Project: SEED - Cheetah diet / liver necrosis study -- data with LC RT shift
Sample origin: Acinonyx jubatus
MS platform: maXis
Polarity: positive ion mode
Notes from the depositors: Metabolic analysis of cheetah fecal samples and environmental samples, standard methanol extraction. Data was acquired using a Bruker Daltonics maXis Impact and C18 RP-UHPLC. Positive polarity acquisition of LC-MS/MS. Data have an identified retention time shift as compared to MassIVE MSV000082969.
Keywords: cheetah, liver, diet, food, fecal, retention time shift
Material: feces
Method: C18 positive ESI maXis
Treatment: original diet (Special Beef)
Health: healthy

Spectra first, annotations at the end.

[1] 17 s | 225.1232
strong, 50-100% at m/z 84.0809 [C5H10N+].
medium, 15-50% at m/z 98.9756.
weak, 0-15% at m/z 84.9597, 96.0459, 136.9327, 163.9696, 180.1014 [C10H14NO2+], 84.0444 [C4H6NO+], 139.0598, 130.0872, 85.0830, 86.8652, 71.9525, 145.0025.
[2] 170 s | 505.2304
strong, 50-100% at m/z 245.1136 [C10H17N2O5+], 136.0757 [C8H10NO+], 342.1677.
medium, 15-50% at m/z 233.1288 [C13H17N2O2+], 132.0655 [C5H10NO3+], 261.1221 [C14H17N2O3+].
weak, 0-15% at m/z 70.0654 [C4H8N+], 246.1180, 391.1906, 386.1535, 343.1655 [C19H23N2O4+], 126.0551 [C6H8NO2+], 142.0512, 374.1788.
[3] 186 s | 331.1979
strong, 50-100% at m/z 129.1025 [C6H13N2O+].
medium, 15-50% at m/z 72.0806 [C4H10N+], 118.0867 [C5H12NO2+], 175.1102 [C10H13N3+•], 157.0982.
weak, 0-15% at m/z 116.0719, 86.0973 [C5H12N+], 130.0880, 284.1610 [C13H22N3O4+], 120.0814 [C8H10N+], 152.0726, 70.0655 [C4H8N+], 141.1020 [C7H13N2O+], 84.0444 [C4H6NO+].

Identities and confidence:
1 (225.1232): Composition C11H17N2O3+; not identified further. Likely class: Carboxylic acids and derivatives.
2 (505.2304): Likely formula C24H32N4O8 ([M+H]+, ion C24H33N4O8+). Likely class: Carboxylic acids and derivatives.
Chance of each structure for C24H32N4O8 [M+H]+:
- NC(Cc1ccc(O)cc1)C(=O)N1CCCC1C(=O)N1CC(O)CC1C(=O)N1CC(O)CC1C(=O)O (in silico) (17%)
- something else (83%)
3 (331.1979): Likely formula C14H26N4O5 ([M+H]+, ion C14H27N4O5+).
Chance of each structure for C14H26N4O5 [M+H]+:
- CC(C)C(NC(=O)CNC(=O)C(NC(=O)CN)C(C)C)C(=O)O (in silico) (20%)
- CC(C)C(NC(=O)CN)C(=O)OC(=O)C(NC(=O)CN)C(C)C (5%)
- something else (75%)
